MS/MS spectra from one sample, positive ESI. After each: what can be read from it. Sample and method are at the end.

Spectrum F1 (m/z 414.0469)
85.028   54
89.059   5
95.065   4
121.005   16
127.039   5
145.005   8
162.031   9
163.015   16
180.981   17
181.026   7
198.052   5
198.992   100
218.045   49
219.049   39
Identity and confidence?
Ion formula C12H23Cl3NO8+; adduct and structure open. Likely class: Organooxygen compounds. Estimated probability 0.99. RT 720 s.
Fragment ions: 219.049: C8H11O7+ (C4H12Cl3NO lost); 198.992: C6H9Cl2O3+; 198.052: C6H13ClNO4+; 181.026: C6H10ClO4+; 180.981: C6H7Cl2O2+; 163.015: C6H8ClO3+; 162.031: C6H9ClNO2+; 145.005: C6H6ClO2+; 127.039: C6H7O3+; 121.005: C4H6ClO2+; 89.059: C4H9O2+; 85.028: C4H5O2+

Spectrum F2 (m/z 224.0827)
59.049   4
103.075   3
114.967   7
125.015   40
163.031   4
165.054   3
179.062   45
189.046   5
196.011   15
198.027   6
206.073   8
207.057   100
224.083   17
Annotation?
Ion formula C12H15ClNO+; adduct and structure open. Likely class: Benzene and substituted derivatives. Estimated probability 1.00. RT 718 s.
Fragment ions: 224.083: C12H15ClNO+ (precursor); 207.057: C12H12ClO+ (NH3 lost); 206.073: C12H13ClN+ (H2O lost); 189.046: C12H10Cl+ (H2O + NH3 lost); 179.062: C11H12Cl+ (CH3NO lost); 125.015: C7H6Cl+ (C5H9NO lost)

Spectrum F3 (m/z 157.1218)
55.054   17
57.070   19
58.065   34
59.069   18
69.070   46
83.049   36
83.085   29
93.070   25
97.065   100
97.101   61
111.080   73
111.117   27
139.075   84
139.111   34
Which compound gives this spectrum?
Likely formula C9H16O2 ([M+H]+, ion C9H17O2+). Estimated probability 0.97. RT 701 s.
Fragment ions: 139.111: C9H15O+ (H2O lost); 111.117: C8H15+ (CH2O2 lost); 111.080: C7H11O+ (C2H6O lost); 97.101: C7H13+ (C2H4O2 lost); 97.065: C6H9O+ (C3H8O lost); 93.070: C7H9+ (C2H8O2 lost); 83.085: C6H11+ (C3H6O2 lost); 83.049: C5H7O+ (C4H10O lost); 69.070: C5H9+ (C4H8O2 lost); 57.070: C4H9+ (C5H8O2 lost); 55.054: C4H7+ (C5H10O2 lost)

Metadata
MS platform: Q Exactive HF
Material: river surface water
Method: LC-HRMS Q Exactive HF, positive mode
Extract: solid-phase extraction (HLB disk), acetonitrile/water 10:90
Setting: river, Luxembourg monitoring
Project: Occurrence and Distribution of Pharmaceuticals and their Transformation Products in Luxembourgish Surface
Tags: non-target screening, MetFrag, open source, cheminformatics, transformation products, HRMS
